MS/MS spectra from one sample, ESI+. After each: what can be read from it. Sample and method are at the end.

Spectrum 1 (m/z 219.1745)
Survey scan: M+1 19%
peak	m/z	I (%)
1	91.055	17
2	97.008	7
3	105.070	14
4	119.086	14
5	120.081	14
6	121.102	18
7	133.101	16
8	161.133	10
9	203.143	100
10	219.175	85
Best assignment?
The ion is best explained as C15H23O+. Retention 6.3 min. Energy setting: 55.
Peaks:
- 91.055 = C7H7+
- 105.070 = C8H9+
- 119.086 = C9H11+
- 121.102 = C9H13+ (loss of C6H10O)
- 133.101 = C10H13+ (loss of C5H10O)
- 161.133 = C12H17+ (loss of C3H6O)
- 203.143 = C14H19O+ (loss of CH4)
- 219.175 = precursor

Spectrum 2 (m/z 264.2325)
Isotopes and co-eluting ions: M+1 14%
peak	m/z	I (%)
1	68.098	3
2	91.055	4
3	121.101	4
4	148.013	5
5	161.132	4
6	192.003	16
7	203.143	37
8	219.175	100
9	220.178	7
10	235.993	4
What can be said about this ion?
Composition C17H30NO+; not identified further. Estimated probability 1.00. Retention 6.3 min. Energy setting: 55.
Peaks:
- 121.101 = C9H13+
- 161.132 = C12H17+
- 219.175 = C15H23O+ (loss of C2H7N)

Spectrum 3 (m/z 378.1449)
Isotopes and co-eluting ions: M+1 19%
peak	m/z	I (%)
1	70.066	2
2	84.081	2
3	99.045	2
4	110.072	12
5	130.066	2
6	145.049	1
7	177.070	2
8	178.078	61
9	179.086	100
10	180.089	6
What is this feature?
Ion C21H20N3O4+, likely [M+H]+ of C21H19N3O4; structure open. Estimated probability 0.96. Retention 6.4 min. Energy setting: 55.
Possible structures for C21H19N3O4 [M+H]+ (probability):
- O=C(NC(Cc1cnc[nH]1)C(=O)O)OCC1c2ccccc2-c2ccccc21, p=55%
- NC(Cc1cnc[nH]1)(C(=O)O)C(=O)OCC1c2ccccc2-c2ccccc21, p=4%
- O=C(NC(Cc1ccn[nH]1)C(=O)O)OCC1c2ccccc2-c2ccccc21, p=4%
- O=C(NC(Cn1cccn1)C(=O)O)OCC1c2ccccc2-c2ccccc21, p=3%
- not listed, p=34%
Peaks:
- 110.072 = C5H8N3+
- 178.078 = C14H10+•
- 179.086 = C14H11+

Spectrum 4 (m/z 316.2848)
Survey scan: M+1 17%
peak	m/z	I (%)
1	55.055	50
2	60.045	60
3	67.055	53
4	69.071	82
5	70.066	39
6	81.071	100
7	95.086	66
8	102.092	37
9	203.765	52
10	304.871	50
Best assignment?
Ion C18H38NO3+, likely [M+H]+ of C18H37NO3; structure open. Estimated probability 0.91. Retention 6.4 min. Energy setting: 55.
Peaks:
- 55.055 = C4H7+
- 60.045 = C2H6NO+
- 67.055 = C5H7+
- 69.071 = C5H9+
- 70.066 = C4H8N+
- 81.071 = C6H9+
- 95.086 = C7H11+
- 102.092 = C5H12NO+

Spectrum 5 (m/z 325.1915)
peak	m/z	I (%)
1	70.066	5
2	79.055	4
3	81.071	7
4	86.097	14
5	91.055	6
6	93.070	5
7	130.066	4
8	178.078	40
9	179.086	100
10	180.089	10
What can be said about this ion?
Composition C20H25N2O2+; not identified further. Estimated probability 1.00. Retention 6.5 min. Energy setting: 55.
Peaks:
- 70.066 = C4H8N+
- 81.071 = C6H9+
- 86.097 = C5H12N+
- 91.055 = C7H7+
- 93.070 = C7H9+
- 178.078 = C14H10+•
- 179.086 = C14H11+

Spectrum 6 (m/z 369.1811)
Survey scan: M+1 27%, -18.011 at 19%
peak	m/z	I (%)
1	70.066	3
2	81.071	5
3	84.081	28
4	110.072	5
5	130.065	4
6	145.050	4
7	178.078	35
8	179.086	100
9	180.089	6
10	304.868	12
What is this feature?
Composition C21H25N2O4+; not identified further. Estimated probability 1.00. Retention 6.5 min. Energy setting: 55.
Possible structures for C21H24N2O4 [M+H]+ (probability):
- NC(CCCCNC(=O)OCC1c2ccccc2-c2ccccc21)C(=O)O, p=30%
- Fmoc-Lys-OH, NCCCCC(NC(=O)OCC1c2ccccc2-c2ccccc21)C(=O)O, p=27%
- not listed, p=43%
Peaks:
- 81.071 = C6H9+
- 84.081 = C5H10N+
- 145.050 = C6H9O4+
- 178.078 = C14H10+•
- 179.086 = C14H11+

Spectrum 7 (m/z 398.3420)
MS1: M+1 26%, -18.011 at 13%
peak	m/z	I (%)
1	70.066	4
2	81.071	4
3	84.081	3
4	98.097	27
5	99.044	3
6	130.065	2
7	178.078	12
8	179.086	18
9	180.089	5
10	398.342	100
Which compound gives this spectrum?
Ion C27H44NO+, likely [M+H]+ of C27H43NO; structure open. Estimated probability 0.97. Retention 6.5 min. Energy setting: 55.
Possible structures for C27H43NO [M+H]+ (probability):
- Solanidine, CC1CCC2C(C)C3C(CC4C5CC=C6CC(O)CCC6(C)C5CCC43C)N2C1, p=30%
- CC1=C2CC3C(CC=C4CC(O)CCC43C)C2CCC1C(C)C1CCC(C)CN1, p=10%
- Veralinine, CC1CCC(C(C)C2(C)CCC3C2=CCC2C3CC=C3CC(O)CCC32C)NC1, p=5%
- not listed, p=55%
Peaks:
- 70.066 = C4H8N+
- 81.071 = C6H9+
- 84.081 = C5H10N+
- 98.097 = C6H12N+
- 130.065 = C9H8N+
- 179.086 = C14H11+
- 398.342 = precursor

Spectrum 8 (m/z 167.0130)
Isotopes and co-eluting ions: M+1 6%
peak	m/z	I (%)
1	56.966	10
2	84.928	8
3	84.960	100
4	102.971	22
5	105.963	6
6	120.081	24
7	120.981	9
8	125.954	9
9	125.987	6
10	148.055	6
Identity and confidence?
Unknown. Retention 6.5 min. Energy setting: 55.

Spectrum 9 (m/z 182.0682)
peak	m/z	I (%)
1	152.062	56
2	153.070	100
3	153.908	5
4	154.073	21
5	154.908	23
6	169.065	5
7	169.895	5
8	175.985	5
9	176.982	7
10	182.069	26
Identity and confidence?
Not annotated. Retention 6.6 min. Energy setting: 55.

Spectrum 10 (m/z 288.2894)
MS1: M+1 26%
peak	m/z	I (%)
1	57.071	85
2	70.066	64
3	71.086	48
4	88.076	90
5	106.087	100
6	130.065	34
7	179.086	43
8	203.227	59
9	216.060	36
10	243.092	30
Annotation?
Composition C17H38NO2+; not identified further. Estimated probability 0.95. Retention 6.7 min. Energy setting: 55.
Possible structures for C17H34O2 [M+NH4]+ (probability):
- Methyl hexadecanoate, CCCCCCCCCCCCCCCC(=O)OC, p=15%
- FA 17:0, CCCCCCCCCCCCCCCCC(=O)O, p=10%
- not listed, p=75%
Peaks:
- 57.071 = C4H9+
- 70.066 = C4H8N+
- 71.086 = C5H11+
- 88.076 = C4H10NO+
- 106.087 = C4H12NO2+

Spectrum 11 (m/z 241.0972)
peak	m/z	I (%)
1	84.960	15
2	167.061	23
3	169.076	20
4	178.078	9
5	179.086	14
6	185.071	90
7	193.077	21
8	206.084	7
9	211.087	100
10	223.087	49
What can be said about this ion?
Ion C14H13N2O2+, likely [M+H]+ of C14H12N2O2; structure open. Estimated probability 0.99. Retention 6.8 min. Energy setting: 55.
Possible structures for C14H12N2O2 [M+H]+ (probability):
- 3-hydroxy-1-(9H-pyrido[3,4-b]indol-1-yl)propan-1-one, O=C(CCO)c1nccc2c1[nH]c1ccccc12 (in silico), p=18%
- not listed, p=82%
Peaks:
- 167.061 = C11H7N2+ (loss of C3H6O2)
- 169.076 = C11H9N2+ (loss of C3H4O2)
- 185.071 = C11H9N2O+ (loss of C3H4O)
- 193.077 = C13H9N2+ (loss of CH4O2)
- 211.087 = C13H11N2O+ (loss of CH2O)
- 223.087 = C14H11N2O+ (loss of H2O)

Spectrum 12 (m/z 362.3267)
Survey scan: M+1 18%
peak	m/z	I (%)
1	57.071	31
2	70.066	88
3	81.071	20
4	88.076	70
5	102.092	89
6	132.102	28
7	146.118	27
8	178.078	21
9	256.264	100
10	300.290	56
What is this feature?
Composition C20H44NO4+; not identified further. Estimated probability 1.00. Retention 6.8 min. Energy setting: 55.
Possible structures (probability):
- CCCCCCCCCCCCN(CCOCCO)CCOCCO as [M+H]+, p=22%
- CCCCCCCCCCCC[N+](CCO)(CCO)CCOCCO as [M]+ (in silico), p=7%
- not listed, p=71%
Peaks:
- 57.071 = C4H9+
- 70.066 = C4H8N+
- 81.071 = C6H9+
- 88.076 = C4H10NO+
- 102.092 = C5H12NO+
- 132.102 = C6H14NO2+
- 146.118 = C7H16NO2+
- 256.264 = C16H34NO+

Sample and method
Source: Bacteroides fragilis
MS platform: Thermo Q-Exactive HF
Study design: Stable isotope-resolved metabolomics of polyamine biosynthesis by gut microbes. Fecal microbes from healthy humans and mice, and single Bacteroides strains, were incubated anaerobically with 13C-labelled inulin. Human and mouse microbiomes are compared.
Strain: ATCC 25285
Time: 24 h
Method: Fmoc-derivatization-LC-HRMS
Treatment: 13C-labelled inulin tracer
Material: microbial cells
Data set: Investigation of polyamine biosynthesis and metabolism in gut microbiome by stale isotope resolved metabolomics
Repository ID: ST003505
